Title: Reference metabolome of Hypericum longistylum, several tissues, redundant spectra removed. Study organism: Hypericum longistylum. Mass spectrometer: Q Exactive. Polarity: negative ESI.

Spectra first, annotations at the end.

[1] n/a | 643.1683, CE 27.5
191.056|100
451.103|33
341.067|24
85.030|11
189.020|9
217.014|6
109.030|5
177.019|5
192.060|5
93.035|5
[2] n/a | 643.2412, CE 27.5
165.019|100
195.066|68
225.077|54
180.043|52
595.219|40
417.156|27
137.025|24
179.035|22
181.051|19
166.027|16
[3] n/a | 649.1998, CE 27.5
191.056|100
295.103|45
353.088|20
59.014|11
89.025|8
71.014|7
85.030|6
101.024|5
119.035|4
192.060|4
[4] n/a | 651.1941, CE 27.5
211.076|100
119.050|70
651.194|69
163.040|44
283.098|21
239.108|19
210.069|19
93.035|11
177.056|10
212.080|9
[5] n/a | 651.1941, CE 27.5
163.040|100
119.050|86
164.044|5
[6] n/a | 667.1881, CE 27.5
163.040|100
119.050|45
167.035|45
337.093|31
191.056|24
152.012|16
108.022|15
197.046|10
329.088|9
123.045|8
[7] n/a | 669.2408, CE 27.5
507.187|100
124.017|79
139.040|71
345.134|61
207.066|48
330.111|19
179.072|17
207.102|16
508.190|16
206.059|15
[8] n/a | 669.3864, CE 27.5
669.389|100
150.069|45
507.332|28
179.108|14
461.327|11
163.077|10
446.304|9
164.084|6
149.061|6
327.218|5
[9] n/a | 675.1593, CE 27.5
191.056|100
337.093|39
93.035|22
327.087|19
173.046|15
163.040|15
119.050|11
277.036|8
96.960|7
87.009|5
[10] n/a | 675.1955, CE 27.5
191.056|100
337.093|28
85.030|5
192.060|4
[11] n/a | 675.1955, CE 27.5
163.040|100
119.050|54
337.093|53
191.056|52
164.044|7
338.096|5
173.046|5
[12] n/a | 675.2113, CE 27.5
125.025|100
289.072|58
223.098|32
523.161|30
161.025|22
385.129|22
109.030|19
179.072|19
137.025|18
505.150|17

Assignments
1 (643.1683): Composition C31H31O15-; not identified further. (p = 0.99).
Peak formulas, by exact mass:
- 451.103: C24H19O9-
- 341.067: C18H13O7-
- 191.056: C7H11O6-
- 177.019: C9H5O4-
- 109.030: C6H5O2-
- 93.035: C6H5O-
- 85.030: C4H5O2-
2 (643.2412): Composition C33H39O13-; not identified further. Class: Furanoid lignans.
Peak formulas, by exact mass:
- 595.219: C32H35O11-
- 417.156: C22H25O8-
- 225.077: C11H13O5-
- 195.066: C10H11O4-
- 181.051: C9H9O4-
- 180.043: C9H8O4-•
- 179.035: C9H7O4-
- 166.027: C8H6O4-•
- 165.019: C8H5O4-
- 137.025: C7H5O3-
3 (649.1998): C27H37O18-; most likely C27H38O18 as [M-H]-. No structure assigned.
Peak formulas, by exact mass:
- 353.088: C16H17O9-
- 295.103: C11H19O9-
- 191.056: C7H11O6-
- 119.035: C4H7O4-
- 101.024: C4H5O3-
- 89.025: C3H5O3-
- 85.030: C4H5O2-
- 71.014: C3H3O2-
- 59.014: C2H3O2-
4 (651.1941): C30H35O16-; most likely C30H36O16 as [M-H]-. No structure assigned. (p = 0.99).
Peak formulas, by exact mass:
- 651.194: C30H35O16- (precursor)
- 283.098: C17H15O4-
- 239.108: C16H15O2-
- 211.076: C14H11O2-
- 210.069: C14H10O2-•
- 177.056: C10H9O3-
- 163.040: C9H7O3-
- 119.050: C8H7O-
- 93.035: C6H5O-
5 (651.1941): Composition C30H35O16-; not identified further.
Candidates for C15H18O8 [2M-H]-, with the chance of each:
- O=C(O)C=Cc1ccccc1OC1OC(CO)C(O)C(O)C1O (0.30)
- O=C(O)C=Cc1ccc(OC2OC(CO)C(O)C(O)C2O)cc1 (0.12)
- other (0.58)
Peak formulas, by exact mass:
- 163.040: C9H7O3-
- 119.050: C8H7O-
6 (667.1881): Composition C30H35O17-; not identified further.
Peak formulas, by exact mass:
- 337.093: C16H17O8-
- 329.088: C14H17O9-
- 197.046: C9H9O5-
- 191.056: C7H11O6-
- 167.035: C8H7O4-
- 163.040: C9H7O3-
- 152.012: C7H4O4-•
- 123.045: C7H7O2-
- 119.050: C8H7O-
- 108.022: C6H4O2-•
7 (669.2408): C31H41O16-; most likely C31H42O16 as [M-H]-. No structure assigned. (p = 0.98).
Peak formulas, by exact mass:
- 507.187: C25H31O11-
- 345.134: C19H21O6-
- 330.111: C18H18O6-•
- 207.102: C12H15O3-
- 207.066: C11H11O4-
- 206.059: C11H10O4-•
- 179.072: C10H11O3-
- 139.040: C7H7O3-
- 124.017: C6H4O3-•
8 (669.3864): C35H57O12-; most likely C35H58O12 as [M-H]-. No structure assigned. (p = 0.97).
Peak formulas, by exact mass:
- 669.389: C35H57O12- (precursor)
- 507.332: C29H47O7-
- 461.327: C28H45O5-
- 446.304: C27H42O5-•
- 327.218: C18H31O5-
- 179.108: C11H15O2-
- 164.084: C10H12O2-•
- 163.077: C10H11O2-
- 150.069: C9H10O2-•
- 149.061: C9H9O2-
9 (675.1593): Formula only (level 4): C28H36O17S, [M-H]-.
Peak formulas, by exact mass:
- 337.093: C16H17O8-
- 327.087: C18H15O6-
- 277.036: C13H9O7-
- 191.056: C7H11O6-
- 173.046: C7H9O5-
- 163.040: C9H7O3-
- 119.050: C8H7O-
- 96.960: HO4S-
- 93.035: C6H5O-
- 87.009: C3H3O3-
10 (675.1955): Composition C32H35O16-; not identified further.
Peak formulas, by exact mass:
- 337.093: C16H17O8-
- 191.056: C7H11O6-
- 85.030: C4H5O2-
11 (675.1955): Composition C32H35O16-; not identified further. (p = 1.00).
Peak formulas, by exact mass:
- 337.093: C16H17O8-
- 191.056: C7H11O6-
- 173.046: C7H9O5-
- 163.040: C9H7O3-
- 119.050: C8H7O-
12 (675.2113): Composition C36H35O13-; not identified further. (p = 0.98).
Peak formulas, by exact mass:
- 523.161: C28H27O10-
- 505.150: C28H25O9-
- 385.129: C21H21O7-
- 289.072: C15H13O6-
- 223.098: C12H15O4-
- 179.072: C10H11O3-
- 161.025: C9H5O3-
- 137.025: C7H5O3-
- 125.025: C6H5O3-
- 109.030: C6H5O2-
